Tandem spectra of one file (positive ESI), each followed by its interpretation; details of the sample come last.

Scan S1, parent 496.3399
86.097 [12] (C5H12N+)
104.107 [73] (C5H14NO+)
114.074 [3]
122.135 [3]
125.000 [4] (C2H6O4P+)
127.172 [3]
184.073 [100] (C5H15NO4P+)
199.765 [3]
267.978 [3]
496.341 [5] (C24H51NO7P+ (precursor))
Which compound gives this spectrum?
LPC 16:0, C24H50NO7P, [M+H]+; lysophosphatidylcholine by its class-specific fragments. RT 398 s.

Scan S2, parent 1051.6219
57.070 [8] (C4H9+)
60.045 [7] (C2H6NO+)
71.086 [7] (C5H11+)
81.070 [4]
83.086 [4]
85.101 [4]
88.039 [56] (C3H6NO2+)
95.086 [6] (C7H11+)
97.101 [3]
98.984 [6] (H4O4P+)
106.050 [41] (C3H8NO3+)
109.101 [3]
111.117 [2]
155.010 [33] (C3H8O5P+)
173.021 [6] (C3H10O6P+)
242.043 [2]
260.052 [2]
267.269 [3]
341.305 [100] (C21H41O3+)
342.309 [11]
354.300 [10] (C21H40NO3+)
421.271 [19]
422.275 [2]
508.303 [8] (C24H47NO8P+)
526.313 [4]
Which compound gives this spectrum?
The ion is C48H97N2O18P2+. Class: Glycerophospholipids. Confidence 0.96. RT 406 s.

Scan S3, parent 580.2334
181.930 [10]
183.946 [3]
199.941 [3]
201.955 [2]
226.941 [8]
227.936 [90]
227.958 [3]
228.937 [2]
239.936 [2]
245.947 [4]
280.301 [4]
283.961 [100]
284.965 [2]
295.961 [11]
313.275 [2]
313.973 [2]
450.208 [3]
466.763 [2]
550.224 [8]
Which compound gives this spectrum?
No confident match or formula. RT 398 s.

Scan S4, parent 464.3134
55.055 [3]
56.050 [3]
58.066 [4]
67.055 [6] (C5H7+)
69.070 [6] (C5H9+)
70.066 [5] (C4H8N+)
81.070 [10] (C6H9+)
82.065 [3]
83.086 [5] (C6H11+)
84.081 [12] (C5H10N+)
93.070 [2]
95.086 [12] (C7H11+)
97.101 [4] (C7H13+)
98.984 [6] (H4O4P+)
109.101 [5] (C8H13+)
121.101 [2]
123.117 [2]
142.027 [3]
155.011 [8] (C3H8O5P+)
173.021 [4] (C3H10O6P+)
292.300 [100] (C20H38N+)
293.303 [11]
310.310 [65] (C20H40NO+)
311.314 [7]
390.277 [8] (C20H41NO4P+ loss of C3H6O2)
446.303 [24] (C23H45NO5P+ loss of H2O)
447.304 [3]
464.314 [28] (C23H47NO6P+ (precursor))
Identity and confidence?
Likely formula C23H46NO6P ([M+H]+, ion C23H47NO6P+). Class: Glycerophospholipids. Confidence 0.98. RT 391 s.
Chance of each structure for C23H46NO6P [M+H]+: CCCCCC=CCC=CCCCCCCCCNCCOP(=O)(O)OCC(O)CO (in silico), p=0.13; none of these, p=0.87

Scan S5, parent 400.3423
60.081 [12] (C3H10N+)
85.029 [100] (C4H5O2+)
86.032 [2]
144.102 [3]
341.269 [5] (C20H37O4+ loss of C3H9N)
400.342 [38] (C23H46NO4+ (precursor))
Annotation?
The ion is C23H46NO4+. Class: Fatty Acyls. Confidence 1.00. RT 402 s.

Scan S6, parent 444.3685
60.081 [12] (C3H10N+)
85.029 [100] (C4H5O2+)
86.032 [2]
144.102 [4]
145.050 [8] (C6H9O4+)
444.368 [52] (C25H50NO5+ (precursor))
Which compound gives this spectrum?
acylcarnitine; CAR 18:0;O; C25H49NO5; [M+H]+. RT 397 s.

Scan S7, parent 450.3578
52.993 [3]
57.070 [4] (C4H9+)
60.081 [20] (C3H10N+)
67.055 [14] (C5H7+)
69.070 [3]
81.070 [19] (C6H9+)
85.029 [100] (C4H5O2+)
91.964 [3]
95.086 [32] (C7H11+)
109.102 [5] (C8H13+)
155.010 [4]
160.045 [3]
313.273 [5] (C19H37O3+)
450.358 [65] (C27H48NO4+ (precursor))
Identity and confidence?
The ion is C27H48NO4+. Class: Fatty Acyls. Confidence 1.00. RT 402 s.

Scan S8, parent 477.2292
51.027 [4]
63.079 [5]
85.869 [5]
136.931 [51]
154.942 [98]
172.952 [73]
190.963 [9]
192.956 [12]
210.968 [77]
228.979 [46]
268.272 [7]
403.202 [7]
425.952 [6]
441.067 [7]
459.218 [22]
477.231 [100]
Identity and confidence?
Unknown. RT 405 s.

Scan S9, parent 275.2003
69.070 [3]
93.070 [2]
95.086 [4]
107.086 [2]
111.081 [20] (C7H11O+)
121.101 [3]
123.080 [7] (C8H11O+)
131.085 [2]
135.081 [12] (C9H11O+)
135.117 [2]
145.101 [2]
147.117 [3]
159.117 [3]
163.112 [2]
165.128 [3]
171.117 [6] (C13H15+)
173.132 [2]
181.122 [17] (C11H17O2+ loss of C7H10)
191.143 [100] (C13H19O+ loss of C5H8O)
192.147 [7]
199.148 [2]
217.159 [3]
257.190 [3]
275.201 [29] (C18H27O2+ (precursor))
Which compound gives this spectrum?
The ion is C18H27O2+. Confidence 1.00. RT 394 s.

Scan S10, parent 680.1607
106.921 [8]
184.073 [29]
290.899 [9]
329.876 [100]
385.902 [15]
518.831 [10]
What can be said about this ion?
Not annotated. RT 407 s.

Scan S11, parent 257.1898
69.070 [2] (C5H9+)
85.065 [3] (C5H9O+)
95.086 [2] (C7H11+)
107.085 [2] (C8H11+)
129.070 [6] (C10H9+)
131.085 [6] (C10H11+)
133.101 [2] (C10H13+)
135.081 [2] (C9H11O+)
143.086 [2] (C11H11+)
145.101 [8] (C11H13+)
155.086 [2] (C12H11+)
157.102 [15] (C12H13+)
159.117 [8] (C12H15+ loss of C6H10O)
169.101 [6] (C13H13+ loss of C5H12O)
171.117 [10] (C13H15+ loss of C5H10O)
173.096 [3] (C12H13O+ loss of C6H12)
173.134 [12]
183.117 [9] (C14H15+ loss of C4H10O)
185.133 [2] (C14H17+ loss of C4H8O)
187.112 [10] (C13H15O+ loss of C5H10)
187.149 [6] (C14H19+ loss of C4H6O)
197.132 [3] (C15H17+ loss of C3H8O)
199.149 [10] (C15H19+ loss of C3H6O)
201.127 [6] (C14H17O+ loss of C4H8)
213.163 [15] (C16H21+ loss of C2H4O)
215.179 [8] (C16H23+ loss of C2H2O)
239.179 [13] (C18H23+ loss of H2O)
257.190 [100] (C18H25O+ (precursor))
Identity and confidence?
The ion is C18H25O+. Confidence 1.00. RT 394 s.

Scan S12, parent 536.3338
71.049 [40] (C4H7O+)
86.097 [5] (C5H12N+)
99.044 [39] (C5H7O2+)
104.107 [31] (C5H14NO+)
129.054 [15] (C6H9O3+)
171.916 [3]
173.081 [100] (C8H13O4+)
184.074 [28] (C5H15NO4P+)
197.901 [3]
213.956 [4]
227.984 [4]
266.285 [18] (C18H36N+)
321.949 [4]
364.262 [31] (C18H39NO4P+)
512.358 [5]
What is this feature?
The ion is C26H51NO8P+. Class: Glycerophospholipids. Confidence 0.98. RT 402 s.

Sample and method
Organism: Mus musculus
Instrument: Q Exactive
Preparation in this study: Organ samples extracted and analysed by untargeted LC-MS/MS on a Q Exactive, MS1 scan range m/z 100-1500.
Run details: sex: female; material: lung
Project: ABX 3D Mouse Plates 22-28
MassIVE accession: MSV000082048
